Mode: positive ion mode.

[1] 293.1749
123.0806 100 C8H11O+
293.1748 55 C17H25O4+ precursor
121.1013 41 C9H13+
275.1646 38 C17H23O3+ loss of H2O
163.1120 32 C11H15O+
275.1988 31
109.0650 31 C7H9O+
119.0856 31 C9H11+
95.0856 30 C7H11+
107.0857 29 C8H11+
159.1170 29 C12H15+
145.1014 28 C11H13+
215.1434 27 C15H19O+ loss of C2H6O3
109.1013 27 C8H13+
133.1013 27 C10H13+
233.1541 25 C15H21O2+ loss of C2H4O2
173.1328 24 C13H17+
81.0702 24 C6H9+
Assignment: Ion formula C17H25O4+; adduct and structure open. Estimated probability 1.00. Retention 9.2 min.

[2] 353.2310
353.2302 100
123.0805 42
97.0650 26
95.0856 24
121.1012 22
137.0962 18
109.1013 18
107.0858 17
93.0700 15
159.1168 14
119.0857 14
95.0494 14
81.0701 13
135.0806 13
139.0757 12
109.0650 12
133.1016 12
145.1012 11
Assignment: Unknown. Retention 9.2 min.

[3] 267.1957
123.0805 100 C8H11O+
169.0862 82 C9H13O3+ loss of C7H14
249.1853 77 C16H25O2+ loss of H2O
267.1960 71 C16H27O3+ precursor
109.0649 70 C7H9O+
121.1013 44 C9H13+
81.0701 38 C6H9+
249.1491 38
95.0856 32 C7H11+
235.1331 29
107.0856 28 C8H11+
109.1013 27 C8H13+
119.0857 27 C9H11+
189.1276 26 C13H17O+ loss of C3H10O2
161.1327 25 C12H17+
147.1170 25 C11H15+
133.1012 24 C10H13+
93.0700 22 C7H9+
Assignment: Ion formula C16H27O3+; adduct and structure open. Estimated probability 1.00. Retention 9.3 min.

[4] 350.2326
109.1013 100 C8H13+
207.1017 72 C12H15O3+
315.1960 63 C20H27O3+ loss of H2O + NH3
333.2068 54 C20H29O4+ loss of NH3
163.1119 45 C11H15O+
287.2009 39 C19H27O2+ loss of CH5NO2
121.1013 38 C9H13+
225.1121 34 C12H17O4+
161.0963 32 C11H13O+
297.1845 31 C20H25O2+ loss of 2 H2O + NH3
333.1695 29
181.1224 23 C11H17O2+
133.1013 22 C10H13+
95.0856 21 C7H11+
141.0912 20 C8H13O2+
315.1595 17
318.2795 16
287.1648 16 C18H23O3+ loss of C2H9NO
Assignment: C20H32NO4+; most likely C20H28O4 as [M+NH4]+. No structure assigned. Estimated probability 0.99. Retention 9.3 min.

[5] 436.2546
148.1122 100
401.2192 99
259.1540 62 C13H23O5+
143.0704 49 C7H11O3+
111.0805 48 C7H11O+
245.1382 45 C12H21O5+
189.1123 42 C9H17O4+
231.1224 37 C11H19O5+
125.0962 30 C8H13O+
83.0858 25 C6H11+
157.0862 23 C8H13O3+
213.1117 20 C11H17O4+
175.0966 20 C8H15O4+
203.1279 19 C10H19O4+
139.0755 16 C8H11O2+
97.1013 15 C7H13+
217.1065 15 C10H17O5+
107.0856 15 C8H11+
Assignment: Ion formula C20H38NO9+; adduct and structure open. Estimated probability 1.00. Retention 9.3 min.

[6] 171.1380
171.1380 100 C10H19O2+ precursor
139.1119 46 C9H15O+ loss of CH4O
99.0805 44 C6H11O+ loss of C4H8O
100.1121 23
83.0494 16 C5H7O+ loss of C5H12O
97.0649 13 C6H9O+ loss of C4H10O
93.0700 12 C7H9+ loss of C3H10O2
79.0545 8 C6H7+ loss of C4H12O2
83.0857 6 C6H11+ loss of C4H8O2
95.0856 6 C7H11+ loss of C3H8O2
111.1170 5 C8H15+ loss of C2H4O2
81.0700 4 C6H9+ loss of C4H10O2
121.1014 4 C9H13+ loss of CH6O2
111.0805 4 C7H11O+ loss of C3H8O
156.0936 4
142.1467 3
89.0711 3
143.0858 3
Assignment: C10H19O2+; most likely C10H18O2 as [M+H]+. No structure assigned. Estimated probability 0.96. Retention 9.3 min.

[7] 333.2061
333.2061 100 C20H29O4+ precursor
315.1958 52 C20H27O3+ loss of H2O
95.0856 42 C7H11+
297.1852 29 C20H25O2+ loss of 2 H2O
273.1853 27 C18H25O2+ loss of C2H4O2
119.0856 27 C9H11+
145.1012 26 C11H13+
107.0857 25 C8H11+
171.1169 25 C13H15+
133.1013 24 C10H13+
135.0807 23 C9H11O+
159.1169 23 C12H15+
287.2008 23 C19H27O2+ loss of CH2O2
109.1013 23 C8H13+
109.0649 22 C7H9O+
81.0702 22 C6H9+
93.0700 22 C7H9+
123.0804 20 C8H11O+
Assignment: Ion formula C20H29O4+; adduct and structure open. Estimated probability 1.00. Retention 9.2 min.

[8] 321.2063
275.2011 100 C18H27O2+ loss of CH2O2
257.1902 88 C18H25O+ loss of CH2O2 + H2O
321.2057 71 C19H29O4+ precursor
303.1954 66 C19H27O3+ loss of H2O
123.0806 59 C8H11O+
259.2058 56 C18H27O+ loss of CH2O3
95.0855 56 C7H11+
107.0856 55 C8H11+
81.0702 52 C6H9+
121.1012 52 C9H13+
119.0857 49 C9H11+
133.1013 47 C10H13+
159.1170 46 C12H15+
303.1595 45
109.0649 43 C7H9O+
145.1013 42 C11H13+
163.1122 41 C11H15O+
109.1012 41 C8H13+
Assignment: C19H29O4+; most likely C19H28O4 as [M+H]+. No structure assigned. Estimated probability 0.84. Retention 9.3 min.

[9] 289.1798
289.1803 100 C18H25O3+ precursor
271.1696 65 C18H23O2+ loss of H2O
109.0650 35 C7H9O+
95.0857 31 C7H11+
81.0701 27 C6H9+
229.1231 27 C15H17O2+ loss of C3H8O
109.1013 26 C8H13+
159.1170 26 C12H15+
229.1593 26 C16H21O+ loss of C2H4O2
187.1121 26 C13H15O+
107.0857 25 C8H11+
171.1169 25 C13H15+
151.0756 25 C9H11O2+
271.1335 24
119.0857 24 C9H11+
133.1013 23 C10H13+
93.0700 21 C7H9+
105.0701 21 C8H9+
Assignment: Ion formula C18H25O3+; adduct and structure open. Estimated probability 0.99. Retention 9.4 min.

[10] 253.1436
105.0336 100 C7H5O+
163.0755 97 C10H11O2+ loss of C4H10O2
235.1693 9
193.1013 9
133.1013 7 C10H13+
236.0655 6
95.0856 6 C7H11+
119.0856 6 C9H11+
107.0856 6 C8H11+
81.0701 6 C6H9+
121.1012 5 C9H13+
95.0493 5 C6H7O+
175.1120 5 C12H15O+ loss of C2H6O3
147.1169 5 C11H15+
221.1175 5 C13H17O3+ loss of CH4O
105.0700 5 C8H9+
109.1013 5 C8H13+
123.0806 4 C8H11O+
Assignment: C14H21O4+; most likely C14H20O4 as [M+H]+. No structure assigned. Estimated probability 0.95. Retention 9.4 min.
Ranked candidates for C14H20O4 [M+H]+: 1-(1-methoxypropan-2-yloxy)propan-2-yl benzoate, COCC(C)OCC(C)OC(=O)c1ccccc1 9%; 3-(3-methoxypropoxy)propyl benzoate, COCCCOCCCOC(=O)c1ccccc1 7%; 2-(2-methoxypropoxy)propyl benzoate, COC(C)COC(C)COC(=O)c1ccccc1 5%; not listed 79%

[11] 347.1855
347.1839 100 C20H27O5+ precursor
329.1740 37 C20H25O4+ loss of H2O
107.0856 35 C8H11+
95.0857 33 C7H11+
119.0857 31 C9H11+
171.1169 31 C13H15+
329.2105 30
283.1687 29 C19H23O2+ loss of CH2O2 + H2O
159.1171 29 C12H15+
301.1790 29
81.0701 29 C6H9+
121.1014 27 C9H13+
109.1013 27 C8H13+
133.1012 27 C10H13+
157.1014 26 C12H13+
269.1528 26
145.1012 26 C11H13+
123.0805 25 C8H11O+
Assignment: Ion formula C20H27O5+; adduct and structure open. Estimated probability 1.00. Retention 9.3 min.

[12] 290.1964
227.1280 100 C12H19O4+ loss of C2H9NO
191.1068 49 C12H15O2+ loss of C2H13NO3
241.1436 44
181.1224 40 C11H17O2+
209.1173 29 C12H17O3+ loss of C2H11NO2
163.1118 28 C11H15O+
111.0441 21 C6H7O2+
153.1275 17 C10H17O+
109.1012 8 C8H13+
135.1169 7 C10H15+
173.0962 7 C12H13O+
145.1013 5 C11H13+
121.1013 4 C9H13+
111.0805 4 C7H11O+
147.1170 4 C11H15+
115.0390 3
149.0963 3 C10H13O+
83.0493 3 C5H7O+
Assignment: Level 3: related to the [M+NH4]+ ion of 4-Oxododecanedioic acid, O=C(O)CCCCCCCC(=O)CCC(=O)O, with +C2H4 (+28.0313 Da). Likely C14H24O5, observed as [M+NH4]+. Treat the relationship as a lead only. Retention 9.3 min.

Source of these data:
Source given for the study: environmental samples
Mass spectrometer: Q Exactive
Preparation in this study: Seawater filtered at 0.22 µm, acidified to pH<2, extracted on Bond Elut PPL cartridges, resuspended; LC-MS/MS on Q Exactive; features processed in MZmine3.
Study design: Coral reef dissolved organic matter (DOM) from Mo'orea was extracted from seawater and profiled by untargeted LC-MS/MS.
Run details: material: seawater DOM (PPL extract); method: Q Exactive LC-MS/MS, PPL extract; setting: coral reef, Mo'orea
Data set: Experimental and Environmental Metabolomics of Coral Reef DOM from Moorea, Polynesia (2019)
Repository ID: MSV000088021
